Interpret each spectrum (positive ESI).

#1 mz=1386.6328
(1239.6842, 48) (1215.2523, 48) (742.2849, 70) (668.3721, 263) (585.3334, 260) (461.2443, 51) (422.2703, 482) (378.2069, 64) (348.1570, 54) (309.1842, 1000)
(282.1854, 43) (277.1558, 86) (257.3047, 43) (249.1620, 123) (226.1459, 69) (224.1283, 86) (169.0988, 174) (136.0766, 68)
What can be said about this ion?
Not annotated. Elutes at 6.1 min.

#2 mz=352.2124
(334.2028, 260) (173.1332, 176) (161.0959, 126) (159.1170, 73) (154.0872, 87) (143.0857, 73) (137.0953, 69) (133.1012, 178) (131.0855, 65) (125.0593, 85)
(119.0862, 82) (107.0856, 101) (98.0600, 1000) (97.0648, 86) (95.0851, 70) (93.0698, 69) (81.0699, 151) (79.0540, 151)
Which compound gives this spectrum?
C19H30NO5+; most likely C19H29NO5 as [M+H]+. No structure assigned. Confidence 0.92. Elutes at 6.2 min.
Candidates for C19H29NO5 [M+H]+, with the chance of each: CC(=O)OC(C)C=CC(=O)NC1CC(C)C(CC=C(C)C=O)OC1C: 11%; CC(C=CC(=O)O)=CCC1OC(C)C(NC(=O)C=CC(C)O)CC1C (in silico): 4%; none of these: 85%
Peak formulas, by exact mass: 79.0540 C6H7+; 81.0699 C6H9+; 93.0698 C7H9+; 95.0851 C7H11+; 97.0648 C6H9O+; 98.0600 C5H8NO+; 107.0856 C8H11+; 119.0862 C9H11+; 125.0593 C7H9O2+; 131.0855 C10H11+; 137.0953 C9H13O+; 143.0857 C11H11+; 159.1170 C12H15+ (loss of C7H15NO5); 161.0959 C11H13O+ (loss of C8H17NO4); 173.1332 C13H17+ (loss of C6H13NO5)

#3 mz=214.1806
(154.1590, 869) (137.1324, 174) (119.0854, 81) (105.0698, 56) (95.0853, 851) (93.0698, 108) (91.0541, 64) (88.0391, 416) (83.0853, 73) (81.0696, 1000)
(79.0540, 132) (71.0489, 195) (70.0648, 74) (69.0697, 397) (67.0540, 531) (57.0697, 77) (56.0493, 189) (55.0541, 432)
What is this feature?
The ion is C12H24NO2+. Confidence 1.00. Elutes at 6.2 min.
Peak formulas, by exact mass: 55.0541 C4H7+ (loss of C8H17NO2); 56.0493 C3H6N+ (loss of C9H18O2); 57.0697 C4H9+ (loss of C8H15NO2); 67.0540 C5H7+ (loss of C7H17NO2); 69.0697 C5H9+ (loss of C7H15NO2); 70.0648 C4H8N+ (loss of C8H16O2); 71.0489 C4H7O+ (loss of C8H17NO); 79.0540 C6H7+ (loss of C6H17NO2); 81.0696 C6H9+ (loss of C6H15NO2); 83.0853 C6H11+ (loss of C6H13NO2); 88.0391 C3H6NO2+ (loss of C9H18); 91.0541 C7H7+ (loss of C5H17NO2); 93.0698 C7H9+ (loss of C5H15NO2); 95.0853 C7H11+ (loss of C5H13NO2); 105.0698 C8H9+ (loss of C4H15NO2); 119.0854 C9H11+ (loss of C3H13NO2); 137.1324 C10H17+ (loss of C2H7NO2); 154.1590 C10H20N+ (loss of C2H4O2)

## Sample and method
Organism or sample type: Burkholderia
Mass spectrometer: Orbitrap ID-X
Run details: method: Orbitrap ID-X LC-MS/MS; extract: methanol pellet extraction
Dataset: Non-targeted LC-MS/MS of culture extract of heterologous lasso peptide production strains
